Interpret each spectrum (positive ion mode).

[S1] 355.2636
{"productMz": [81.070,93.070,95.086,105.070,107.085,119.085,121.101,131.086,133.101,135.117,145.101,147.117,159.117,161.133,199.149,213.164,337.253,355.264], "ab": [15,10,10,12,10,7,7,8,9,10,10,10,15,11,8,12,7,100], "label": ["C6H9+","C7H9+","C7H11+","C8H9+","C8H11+","C9H11+","C9H13+","C10H11+","C10H13+","C10H15+","C11H13+","C11H15+","C12H15+","C12H17+","C15H19+","C16H21+","C24H33O+","C24H35O2+ precursor"]}
-> Ion formula C24H35O2+; adduct and structure open. Elutes at 262 s.

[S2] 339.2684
{"productMz": [81.070,95.086,109.101,159.117,165.215,179.835,187.148,241.195,267.209,315.926,321.258,339.269], "ab": [5,5,5,8,4,5,5,5,6,5,45,100], "label": ["C6H9+","C7H11+","C8H13+","C12H15+","","","C14H19+","C18H25+","","","C24H33+","C24H35O+ precursor"]}
-> Ion formula probably C24H35O+. Elutes at 299 s.

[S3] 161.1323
{"productMz": [67.054,81.070,82.896,84.960,85.877,91.054,92.890,104.983,105.070,119.086,133.101,138.034,161.132], "ab": [7,6,5,10,5,14,6,5,46,58,28,7,100], "label": ["C5H7+","C6H9+","","","","C7H7+","","","C8H9+","C9H11+","C10H13+","","C12H17+ precursor"]}
-> Ion formula C12H17+; adduct and structure open. Elutes at 301 s.

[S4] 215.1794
{"productMz": [81.070,93.070,95.086,105.070,107.085,109.101,119.085,121.101,131.086,133.101,145.101,147.117,151.938,157.026,159.117,173.133,187.148,215.179], "ab": [8,3,4,13,11,7,13,12,7,21,10,7,4,8,20,8,3,100], "label": ["C6H9+","C7H9+","C7H11+","C8H9+","C8H11+","C8H13+","C9H11+","C9H13+","C10H11+","C10H13+","C11H13+","C11H15+","","","C12H15+","C13H17+","C14H19+","C16H23+ precursor"]}
-> Ion formula C16H23+; adduct and structure open. Elutes at 304 s.

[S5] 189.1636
{"productMz": [67.055,81.070,91.054,93.070,95.086,105.070,107.086,109.101,119.086,121.101,125.000,133.101,147.117,149.024,161.132,162.056,189.164], "ab": [3,12,4,7,29,14,15,7,15,3,3,39,19,6,14,3,100], "label": ["C5H7+","C6H9+","C7H7+","C7H9+","C7H11+","C8H9+","C8H11+","C8H13+","C9H11+","C9H13+","","C10H13+","C11H15+","","C12H17+","","C14H21+ precursor"]}
-> Ion formula C14H21+; adduct and structure open. Elutes at 319 s.

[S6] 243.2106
{"productMz": [67.055,81.070,93.070,95.085,105.070,107.086,109.101,121.101,133.101,135.117,145.101,147.117,149.133,159.117,161.132,173.133,187.148,243.211], "ab": [3,6,4,18,11,3,5,6,11,5,4,17,5,4,5,5,10,100], "label": ["C5H7+","C6H9+","C7H9+","C7H11+","C8H9+","C8H11+","C8H13+","C9H13+","C10H13+","C10H15+","C11H13+","C11H15+","C11H17+","C12H15+","C12H17+","C13H17+","C14H19+","C18H27+ precursor"]}
-> Ion formula C18H27+; adduct and structure open. Elutes at 320 s.

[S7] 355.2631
{"productMz": [81.070,95.086,107.086,109.101,121.101,145.101,147.117,149.133,159.117,199.148,201.164,213.164,215.180,245.154,309.257,310.261,337.253,355.263], "ab": [6,6,7,6,5,58,8,24,6,9,5,8,5,6,100,12,11,70], "label": ["C6H9+","C7H11+","C8H11+","C8H13+","C9H13+","C11H13+","C11H15+","C11H17+","C12H15+","C15H19+","C15H21+","C16H21+","C16H23+","C16H21O2+","C23H33+","","C24H33O+","C24H35O2+ precursor"]}
-> Ion formula C24H35O2+; adduct and structure open. Class: Steroids and steroid derivatives. Elutes at 325 s.

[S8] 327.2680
{"productMz": [107.085,109.101,119.840,147.117,159.117,161.133,201.163,215.180,309.257,310.260,327.268], "ab": [10,7,6,14,8,11,14,35,75,7,100], "label": ["C8H11+","C8H13+","","C11H15+","C12H15+","C12H17+","C15H21+","C16H23+","C23H33+","","C23H35O+ precursor"]}
-> Ion formula C23H35O+; adduct and structure open. Elutes at 326 s.

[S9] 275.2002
{"productMz": [81.070,93.070,95.085,105.070,107.085,109.101,119.085,121.101,133.101,135.117,147.117,159.117,161.133,179.107,215.180,239.179,257.190,275.200], "ab": [21,18,24,15,23,17,21,20,28,27,34,11,31,11,14,21,15,100], "label": ["C6H9+","C7H9+","C7H11+","C8H9+","C8H11+","C8H13+","C9H11+","C9H13+","C10H13+","C10H15+","C11H15+","C12H15+","C12H17+","C11H15O2+","C16H23+","C18H23+","C18H25O+","C18H27O2+ precursor"]}
-> Ion formula C18H27O2+; adduct and structure open. Elutes at 343 s.

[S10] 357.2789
{"productMz": [78.040,81.070,93.070,95.086,105.070,107.086,108.089,109.101,121.101,135.117,147.117,148.120,150.136,162.137,216.185,230.199,247.172,248.174], "ab": [23,59,41,100,30,51,26,57,52,40,28,31,35,27,31,41,28,35], "label": ["","C6H9+","C7H9+","C7H11+","C8H9+","C8H11+","","C8H13+","C9H13+","C10H15+","C11H15+","","","","","","",""]}
-> Ion formula C24H37O2+; adduct and structure open. Elutes at 350 s.

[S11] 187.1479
{"productMz": [88.021,118.995,145.101,159.117,187.148], "ab": [35,8,61,8,100], "label": ["","","C11H13+","C12H15+","C14H19+ precursor"]}
-> Ion formula C14H19+; adduct and structure open. Elutes at 355 s.

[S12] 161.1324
{"productMz": [69.985,77.943,81.070,91.055,105.070,110.040,111.968,119.086,119.958,120.089,133.093,133.101,161.133], "ab": [2,2,3,4,26,2,4,60,2,3,3,22,100], "label": ["","","C6H9+","C7H7+","C8H9+","","","C9H11+","","","","C10H13+","C12H17+ precursor"]}
-> Ion formula C12H17+; adduct and structure open. Elutes at 381 s.

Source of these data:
Organism or sample type: Rattus norvegicus
MS platform: Q Exactive
Extract: 50% MeOH
Setting: site MI
Material: cecum
Method: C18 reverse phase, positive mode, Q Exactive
Project: CMI - SEED - Cecum Metabolomics
